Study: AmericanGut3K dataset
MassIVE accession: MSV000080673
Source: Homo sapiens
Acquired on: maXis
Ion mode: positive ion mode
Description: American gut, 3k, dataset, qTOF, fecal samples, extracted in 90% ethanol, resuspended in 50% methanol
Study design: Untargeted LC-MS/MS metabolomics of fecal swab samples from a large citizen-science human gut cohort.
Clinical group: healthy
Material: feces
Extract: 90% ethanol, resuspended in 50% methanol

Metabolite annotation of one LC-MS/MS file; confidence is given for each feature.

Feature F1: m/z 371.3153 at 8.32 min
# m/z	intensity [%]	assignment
83.054	11
88.069	5
101.058	17	C5H9O2+
105.036	10
109.099	7
111.040	27
111.113	10
121.103	9
129.054	100	C6H9O3+
130.058	8
133.101	7
135.116	5	C10H15+
145.100	7	C11H13+
147.063	15	C6H11O4+
147.110	6
161.143	10
167.052	6
217.152	8
249.216	8
262.988	9
286.009	6
302.255	5
340.295	7
349.104	8
352.355	11
355.069	8
356.081	5
369.318	16
Result: Ion formula C22H43O4+; adduct and structure open.

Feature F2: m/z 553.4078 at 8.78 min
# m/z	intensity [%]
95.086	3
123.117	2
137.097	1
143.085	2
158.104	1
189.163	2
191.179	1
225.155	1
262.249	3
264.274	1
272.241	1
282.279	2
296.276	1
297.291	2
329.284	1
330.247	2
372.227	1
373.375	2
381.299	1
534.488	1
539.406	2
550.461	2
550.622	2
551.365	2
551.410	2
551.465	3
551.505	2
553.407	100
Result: Unassigned.

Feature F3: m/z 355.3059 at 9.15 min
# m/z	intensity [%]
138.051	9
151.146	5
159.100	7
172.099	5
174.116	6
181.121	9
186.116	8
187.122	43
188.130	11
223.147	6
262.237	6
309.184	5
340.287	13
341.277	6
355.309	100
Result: Not annotated.

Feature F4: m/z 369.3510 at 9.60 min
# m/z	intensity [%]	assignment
83.084	4	C6H11+
93.069	4	C7H9+
95.084	10	C7H11+
107.084	4	C8H11+
109.100	11	C8H13+
119.081	7
123.116	6	C9H15+
133.101	8
135.115	24	C10H15+
147.115	16	C11H15+
149.129	7
161.131	20	C12H17+
165.159	4
175.147	14	C13H19+
187.143	4
201.164	7
203.182	4
207.213	4
215.177	7	C16H23+
217.191	3
219.210	4	C16H27+
233.224	4	C17H29+
235.240	3	C17H31+
243.210	9	C18H27+
257.227	3
259.236	5
273.255	3	C20H33+ loss of C7H12
369.351	100	precursor
Result: Ion formula C27H45+; adduct and structure open.

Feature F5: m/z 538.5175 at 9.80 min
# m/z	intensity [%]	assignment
87.039	12
107.085	9	C8H11+
123.119	12
133.102	9
147.114	11
149.129	8
157.098	11
256.261	10	C16H34NO+
264.267	100	C18H34N+
265.265	21
282.278	70
283.280	17
291.850	7
340.039	11
345.678	10
388.314	8
393.196	7
481.253	15
502.497	15
518.708	10
520.014	8
520.504	62	C34H66NO2+ loss of H2O
521.508	31
525.446	11
535.492	8
536.445	23
536.485	9
536.573	31
Result: Head-group and chain ions give ceramide: Cer 18:1;O2/16:0, C34H67NO3, [M+H]+. Double-bond positions are not determined.
